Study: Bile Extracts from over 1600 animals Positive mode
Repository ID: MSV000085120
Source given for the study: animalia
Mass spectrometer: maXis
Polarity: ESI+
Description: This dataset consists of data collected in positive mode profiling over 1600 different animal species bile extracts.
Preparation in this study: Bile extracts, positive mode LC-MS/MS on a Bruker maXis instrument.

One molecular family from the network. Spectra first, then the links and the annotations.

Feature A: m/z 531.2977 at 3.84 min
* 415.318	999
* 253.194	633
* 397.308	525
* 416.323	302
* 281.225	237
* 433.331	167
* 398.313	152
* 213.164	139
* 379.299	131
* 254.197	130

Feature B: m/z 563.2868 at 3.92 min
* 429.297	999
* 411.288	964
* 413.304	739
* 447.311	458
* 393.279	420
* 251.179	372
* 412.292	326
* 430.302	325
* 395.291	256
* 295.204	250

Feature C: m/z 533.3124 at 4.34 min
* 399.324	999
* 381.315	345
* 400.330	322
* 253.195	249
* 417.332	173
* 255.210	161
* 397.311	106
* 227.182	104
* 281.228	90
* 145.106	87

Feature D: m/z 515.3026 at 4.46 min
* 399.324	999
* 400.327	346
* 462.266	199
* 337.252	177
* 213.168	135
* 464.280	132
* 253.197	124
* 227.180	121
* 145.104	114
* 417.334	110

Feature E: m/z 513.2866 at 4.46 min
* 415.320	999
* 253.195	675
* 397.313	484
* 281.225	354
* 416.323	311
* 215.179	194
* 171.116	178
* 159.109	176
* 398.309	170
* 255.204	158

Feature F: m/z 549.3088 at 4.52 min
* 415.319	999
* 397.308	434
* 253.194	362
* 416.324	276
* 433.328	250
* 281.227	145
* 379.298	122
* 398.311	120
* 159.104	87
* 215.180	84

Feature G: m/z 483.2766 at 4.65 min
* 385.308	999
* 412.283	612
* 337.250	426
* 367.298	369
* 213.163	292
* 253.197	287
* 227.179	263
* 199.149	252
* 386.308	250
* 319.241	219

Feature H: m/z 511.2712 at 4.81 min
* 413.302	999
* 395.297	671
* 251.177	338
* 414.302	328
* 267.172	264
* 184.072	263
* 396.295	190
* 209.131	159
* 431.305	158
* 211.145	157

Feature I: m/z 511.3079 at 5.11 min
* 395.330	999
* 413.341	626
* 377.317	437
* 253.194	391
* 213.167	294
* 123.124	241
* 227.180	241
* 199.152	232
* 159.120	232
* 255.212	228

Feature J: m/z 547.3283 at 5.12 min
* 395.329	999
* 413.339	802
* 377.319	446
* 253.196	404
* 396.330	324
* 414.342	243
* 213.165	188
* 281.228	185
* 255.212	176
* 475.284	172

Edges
C to F: +15.996, +O
C to J: +14.016, +CH2
D to C: +18.010, +H2O
A to F: +18.011, +H2O
E to F: +36.022, +H4O2
F to B: +13.978, +O -H2
I to J: +36.020, +H4O2
H to E: +2.015, +H2
G to I: +28.031, +C2H4

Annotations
C: C27H48O8S, [M+H]+, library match (level 2). SMILES CC(CCCC(C)(O)COS(=O)(=O)O)C1CCC2C3C(O)CC4CC(O)CCC4(C)C3CC(O)C12C. (Lipids and lipid-like molecules / Steroids and steroid derivatives)
F: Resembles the [M+H]+ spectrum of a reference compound (CC(CCC(CCO)OS(=O)(=O)O)C1CCC2C3C(O)CC4CC(O)CCC4(C)C3CC(O)C12C, m/z 519.2986); the precursor differs by +CH2O. That gives C27H48O9S ([M+H]+). The scaffold is a hypothesis.
J: Fragments: 475.284 C28H43O4S+, 395.329 C25H47OS+, 377.319 C25H45S+. Level 3: related to the [M+H]+ ion of a known compound, CC(CCCC(C)(O)COS(=O)(=O)O)C1CCC2C3C(O)CC4CC(O)CCC4(C)C3CC(O)C12C, with +CH2 (+14.0157 Da). Likely C28H50O8S, observed as [M+H]+. Most simply one more CH2 (methylated form or homolog), position undetermined. The link is tentative.
D: The ion is C27H47O7S+. Likely class: Steroids and steroid derivatives.
A: Level 3: related to the [M+H-H2O]+ ion of a known compound, CC(CCCC(C)(O)COS(=O)(=O)O)C1CCC2C3C(O)CC4CC(O)CCC4(C)C3CC(O)C12C, with +O (+15.9949 Da). That gives C27H47O8S+. Suggests an extra oxygen (hydroxylated or oxidized form). The formula is firmer than the structure.
E: The ion is C27H45O7S+. Likely class: Steroids and steroid derivatives.
B: The ion is C27H47O10S+. Likely class: Steroids and steroid derivatives. Confidence 0.96.
I: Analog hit: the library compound | CC(CCCC(C)(O)COS(=O)(=O)O)C1CCC2C3C(O)CC4CC(O)CCC4(C)C3CC(O)C12C | [M+H-2H2O]+ | delta +14.0157 | +CH2. That gives C28H47O6S+. Reads as one more CH2 (methylated form or homolog). Treat the relationship as a lead only.
H: Tentative composition C27H43O7S+. Another ion of the same compound would help confirm this.
G: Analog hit: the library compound | CC(CCCC(C)(O)COS(=O)(=O)O)C1CCC2C3C(O)CC4CC(O)CCC4(C)C3CC(O)C12C | [M+H-2H2O]+ | delta -14.0157 | -CH2. Ion formula C26H43O6S+. The link is tentative.
